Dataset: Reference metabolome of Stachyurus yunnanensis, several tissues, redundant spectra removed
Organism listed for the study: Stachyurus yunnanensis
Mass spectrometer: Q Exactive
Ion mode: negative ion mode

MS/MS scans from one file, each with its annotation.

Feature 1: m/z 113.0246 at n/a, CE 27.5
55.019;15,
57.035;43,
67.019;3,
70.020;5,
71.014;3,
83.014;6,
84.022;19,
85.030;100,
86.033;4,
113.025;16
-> Likely formula C5H6O3 ([M-H]-, ion C5H5O3-).
Chance of each structure for C5H6O3 [M-H]-: CC1=C(O)C(=O)CO1: 37% | 2-hydroxypent-2-enedial, O=CCC=C(O)C=O: 12% | 2-hydroxy-5-methylfuran-3-one, CC1=CC(=O)C(O)O1: 4% | other: 47%
Peak assignments: 113.025 = C5H5O3- precursor | 85.030 = C4H5O2- (loss of CO) | 83.014 = C4H3O2- (loss of CH2O) | 57.035 = C3H5O- (loss of C2O2) | 55.019 = C3H3O- (loss of C2H2O2)

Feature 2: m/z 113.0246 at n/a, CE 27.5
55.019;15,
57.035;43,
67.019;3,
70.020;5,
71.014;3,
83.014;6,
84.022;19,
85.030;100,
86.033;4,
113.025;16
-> Likely formula C5H6O3 ([M-H]-, ion C5H5O3-).
Chance of each structure for C5H6O3 [M-H]-: CC1=C(O)C(=O)CO1: 37% | 2-hydroxypent-2-enedial, O=CCC=C(O)C=O: 12% | 2-hydroxy-5-methylfuran-3-one, CC1=CC(=O)C(O)O1: 4% | other: 47%
Peak assignments: 113.025 = C5H5O3- precursor | 85.030 = C4H5O2- (loss of CO) | 83.014 = C4H3O2- (loss of CH2O) | 57.035 = C3H5O- (loss of C2O2) | 55.019 = C3H3O- (loss of C2H2O2)

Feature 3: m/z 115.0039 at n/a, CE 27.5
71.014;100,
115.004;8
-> Likely formula C4H4O4 ([M-H]-, ion C4H3O4-).
Chance of each structure for C4H4O4 [M-H]-: Fumaric acid, O=C(O)C=CC(=O)O: 43% | 3-hydroxy-4-oxobut-2-enoic acid, O=CC(O)=CC(=O)O: 7% | 3,4-dioxobutanoic acid, O=CC(=O)CC(=O)O: 5% | other: 45%
Peak assignments: 115.004 = C4H3O4- precursor | 71.014 = C3H3O2- (loss of CO2)

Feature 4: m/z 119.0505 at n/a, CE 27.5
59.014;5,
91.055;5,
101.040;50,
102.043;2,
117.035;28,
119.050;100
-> Likely formula C8H8O ([M-H]-, ion C8H7O-).
Chance of each structure for C8H8O [M-H]-: Phenylacetaldehyde, O=CCc1ccccc1: 38% | Acetophenone, CC(=O)c1ccccc1: 10% | cyclooctatetraenol, OC1=CC=CC=CC=C1: 7% | other: 45%
Peak assignments: 119.050 = C8H7O- precursor | 101.040 = C8H5- (loss of H2O) | 91.055 = C7H7- (loss of CO)

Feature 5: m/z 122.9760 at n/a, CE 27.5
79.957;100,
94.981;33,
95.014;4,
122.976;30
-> Likely formula C2H4O4S ([M-H]-, ion C2H3O4S-).
Chance of each structure for C2H4O4S [M-H]-: Sulfoacetaldehyde, O=CCS(=O)(=O)O: 48% | oxirane-2-sulfonic acid, O=S(=O)(O)C1CO1: 4% | other: 48%
Peak assignments: 122.976 = C2H3O4S- precursor | 94.981 = CH3O3S- (loss of CO)

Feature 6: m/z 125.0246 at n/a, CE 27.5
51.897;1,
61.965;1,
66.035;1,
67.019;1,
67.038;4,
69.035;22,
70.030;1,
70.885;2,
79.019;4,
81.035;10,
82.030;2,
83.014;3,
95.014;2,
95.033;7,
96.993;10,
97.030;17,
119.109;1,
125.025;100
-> The ion is C6H5O3-.
Peak assignments: 125.025 = C6H5O3- precursor | 97.030 = C5H5O2- (loss of CO) | 96.993 = C4HO3- (loss of C2H4) | 95.014 = C5H3O2- (loss of CH2O) | 83.014 = C4H3O2- (loss of C2H2O) | 81.035 = C5H5O- (loss of CO2) | 79.019 = C5H3O- (loss of CH2O2) | 69.035 = C4H5O- (loss of C2O2) | 67.019 = C4H3O- (loss of C2H2O2)

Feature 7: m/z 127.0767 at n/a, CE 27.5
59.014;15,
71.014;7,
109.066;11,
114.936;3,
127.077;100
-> Likely formula C7H12O2 ([M-H]-, ion C7H11O2-).
Chance of each structure for C7H12O2 [M-H]-: delta-heptenoic acid, CC=CCCCC(=O)O: 46% | 5-methyl-5-hexenoic acid, C=C(C)CCCC(=O)O: 16% | other: 38%
Peak assignments: 127.077 = C7H11O2- precursor | 109.066 = C7H9O- (loss of H2O) | 71.014 = C3H3O2- (loss of C4H8) | 59.014 = C2H3O2- (loss of C5H8)

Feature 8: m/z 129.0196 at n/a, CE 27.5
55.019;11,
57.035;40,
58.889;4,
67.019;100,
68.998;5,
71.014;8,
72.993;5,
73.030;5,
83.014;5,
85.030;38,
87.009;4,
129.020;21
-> Likely formula C5H6O4 ([M-H]-, ion C5H5O4-).
Peak assignments: 129.020 = C5H5O4- precursor | 85.030 = C4H5O2- (loss of CO2) | 83.014 = C4H3O2- (loss of CH2O2) | 73.030 = C3H5O2- (loss of C2O2) | 72.993 = C2HO3- (loss of C3H4O) | 71.014 = C3H3O2- (loss of C2H2O2) | 68.998 = C3HO2- (loss of C2H4O2) | 67.019 = C4H3O- (loss of CH2O3) | 57.035 = C3H5O- (loss of C2O3) | 55.019 = C3H3O- (loss of C2H2O3)

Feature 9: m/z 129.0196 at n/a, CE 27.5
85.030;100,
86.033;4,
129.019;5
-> Likely formula C5H6O4 ([M-H]-, ion C5H5O4-).
Chance of each structure for C5H6O4 [M-H]-: Citraconic acid, CC(=CC(=O)O)C(=O)O: 37% | Itaconic acid, C=C(CC(=O)O)C(=O)O: 6% | other: 57%
Peak assignments: 129.019 = C5H5O4- precursor | 85.030 = C4H5O2- (loss of CO2)

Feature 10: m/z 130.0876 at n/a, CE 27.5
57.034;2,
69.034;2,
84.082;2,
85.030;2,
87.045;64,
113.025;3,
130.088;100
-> Likely formula C6H13NO2 ([M-H]-, ion C6H12NO2-).
Peak assignments: 130.088 = C6H12NO2- precursor | 87.045 = C4H7O2- (loss of C2H5N)

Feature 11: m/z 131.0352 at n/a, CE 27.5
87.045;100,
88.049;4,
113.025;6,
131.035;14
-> The ion is C5H7O4-.
Peak assignments: 131.035 = C5H7O4- precursor | 113.025 = C5H5O3- (loss of H2O) | 87.045 = C4H7O2- (loss of CO2)

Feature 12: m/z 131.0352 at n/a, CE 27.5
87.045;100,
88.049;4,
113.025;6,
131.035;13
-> The ion is C5H7O4-.
Peak assignments: 131.035 = C5H7O4- precursor | 113.025 = C5H5O3- (loss of H2O) | 87.045 = C4H7O2- (loss of CO2)

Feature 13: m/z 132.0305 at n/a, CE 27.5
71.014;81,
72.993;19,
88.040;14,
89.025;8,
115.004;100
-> C4H7NO4, seen as [M-H]-; assigned to Aspartic acid, NC(CC(=O)O)C(=O)O. Likely class: Carboxylic acids and derivatives.
Chance of each structure for C4H7NO4 [M-H]-: Aspartic acid, NC(CC(=O)O)C(=O)O: 95% | other: 5%
Peak assignments: 115.004 = C4H3O4- (loss of NH3) | 89.025 = C3H5O3- (loss of HNCO) | 88.040 = C3H6NO2- (loss of CO2) | 72.993 = C2HO3- (loss of C2H5NO) | 71.014 = C3H3O2- (loss of CH3NO2)

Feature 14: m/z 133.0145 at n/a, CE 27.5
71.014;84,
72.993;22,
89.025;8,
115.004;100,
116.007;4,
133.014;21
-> The ion is C4H5O5-. Likely class: Hydroxy acids and derivatives.
Peak assignments: 133.014 = C4H5O5- precursor | 115.004 = C4H3O4- (loss of H2O) | 89.025 = C3H5O3- (loss of CO2) | 72.993 = C2HO3- (loss of C2H4O2) | 71.014 = C3H3O2- (loss of CH2O3)

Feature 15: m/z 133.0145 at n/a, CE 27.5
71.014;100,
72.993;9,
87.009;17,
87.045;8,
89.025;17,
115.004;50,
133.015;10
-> [M-H]-, C4H6O5, O=C(O)CC(O)C(=O)O, Malic acid [level 2]. Belongs to Organic acids and derivatives / Hydroxy acids and derivatives.
Peak assignments: 133.015 = C4H5O5- precursor | 115.004 = C4H3O4- (loss of H2O) | 89.025 = C3H5O3- (loss of CO2) | 87.009 = C3H3O3- (loss of CH2O2) | 72.993 = C2HO3- (loss of C2H4O2) | 71.014 = C3H3O2- (loss of CH2O3)

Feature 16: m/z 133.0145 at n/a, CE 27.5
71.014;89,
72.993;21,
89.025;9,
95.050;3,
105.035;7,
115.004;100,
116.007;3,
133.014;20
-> The ion is C4H5O5-.
Peak assignments: 133.014 = C4H5O5- precursor | 115.004 = C4H3O4- (loss of H2O) | 89.025 = C3H5O3- (loss of CO2) | 72.993 = C2HO3- (loss of C2H4O2) | 71.014 = C3H3O2- (loss of CH2O3)

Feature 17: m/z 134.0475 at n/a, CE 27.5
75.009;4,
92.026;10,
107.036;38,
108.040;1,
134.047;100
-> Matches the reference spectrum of Adenine. Formula C5H5N5, ion [M-H]-, structure Nc1nc[nH]c2ncnc1-2.
Peak assignments: 134.047 = C5H4N5- precursor | 107.036 = C4H3N4- (loss of HCN) | 92.026 = C4H2N3- (loss of CH2N2)

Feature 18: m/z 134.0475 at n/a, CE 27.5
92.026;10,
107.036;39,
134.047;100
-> C5H5N5, seen as [M-H]-; assigned to Adenine, Nc1nc[nH]c2ncnc1-2.
Chance of each structure for C5H5N5 [M-H]-: Adenine, Nc1nc[nH]c2ncnc1-2: 95% | other: 5%
Peak assignments: 134.047 = C5H4N5- precursor | 107.036 = C4H3N4- (loss of HCN) | 92.026 = C4H2N3- (loss of CH2N2)

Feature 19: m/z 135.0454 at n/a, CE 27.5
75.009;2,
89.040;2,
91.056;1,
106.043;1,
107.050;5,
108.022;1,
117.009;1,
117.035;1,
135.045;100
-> The ion is C8H7O2-. Likely class: Phenols.
Peak assignments: 135.045 = C8H7O2- precursor | 117.035 = C8H5O- (loss of H2O) | 108.022 = C6H4O2-• | 107.050 = C7H7O- (loss of CO) | 106.043 = C7H6O-• | 91.056 = C7H7- (loss of CO2) | 89.040 = C7H5- (loss of CH2O2)

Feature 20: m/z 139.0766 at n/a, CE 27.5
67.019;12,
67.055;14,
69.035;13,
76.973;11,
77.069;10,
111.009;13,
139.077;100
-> The ion is C8H11O2-.
Peak assignments: 139.077 = C8H11O2- precursor | 69.035 = C4H5O- (loss of C4H6O) | 67.055 = C5H7- (loss of C3H4O2) | 67.019 = C4H3O- (loss of C4H8O)

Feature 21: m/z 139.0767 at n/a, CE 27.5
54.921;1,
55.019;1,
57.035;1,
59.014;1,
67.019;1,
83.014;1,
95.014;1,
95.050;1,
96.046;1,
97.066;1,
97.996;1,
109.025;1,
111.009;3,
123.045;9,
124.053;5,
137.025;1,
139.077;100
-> Likely formula C8H12O2 ([M-H]-, ion C8H11O2-).
Chance of each structure for C8H12O2 [M-H]-: CC1(C)CC(=O)C=C(O)C1: 6% | 2-hydroxy-3,4,4-trimethylcyclopent-2-enone, CC1=C(O)C(=O)CC1(C)C: 5% | other: 89%
Peak assignments: 139.077 = C8H11O2- precursor | 124.053 = C7H8O2-• | 123.045 = C7H7O2- (loss of CH4) | 97.066 = C6H9O- (loss of C2H2O) | 95.050 = C6H7O- (loss of C2H4O) | 95.014 = C5H3O2- (loss of C3H8) | 83.014 = C4H3O2- (loss of C4H8) | 67.019 = C4H3O- (loss of C4H8O) | 59.014 = C2H3O2- (loss of C6H8) | 57.035 = C3H5O- (loss of C5H6O) | 55.019 = C3H3O- (loss of C5H8O)

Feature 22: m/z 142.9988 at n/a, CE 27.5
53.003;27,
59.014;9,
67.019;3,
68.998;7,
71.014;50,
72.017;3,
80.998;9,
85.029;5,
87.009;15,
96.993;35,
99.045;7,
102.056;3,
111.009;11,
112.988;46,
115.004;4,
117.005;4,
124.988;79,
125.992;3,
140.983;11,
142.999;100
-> The ion is C5H3O5-.
Peak assignments: 142.999 = C5H3O5- precursor | 115.004 = C4H3O4- (loss of CO) | 112.988 = C4HO4- (loss of CH2O) | 96.993 = C4HO3- (loss of CH2O2) | 87.009 = C3H3O3- (loss of C2O2) | 80.998 = C4HO2- (loss of CH2O3) | 71.014 = C3H3O2- (loss of C2O3) | 68.998 = C3HO2- (loss of C2H2O3) | 59.014 = C2H3O2- (loss of C3O3) | 53.003 = C3HO- (loss of C2H2O4)
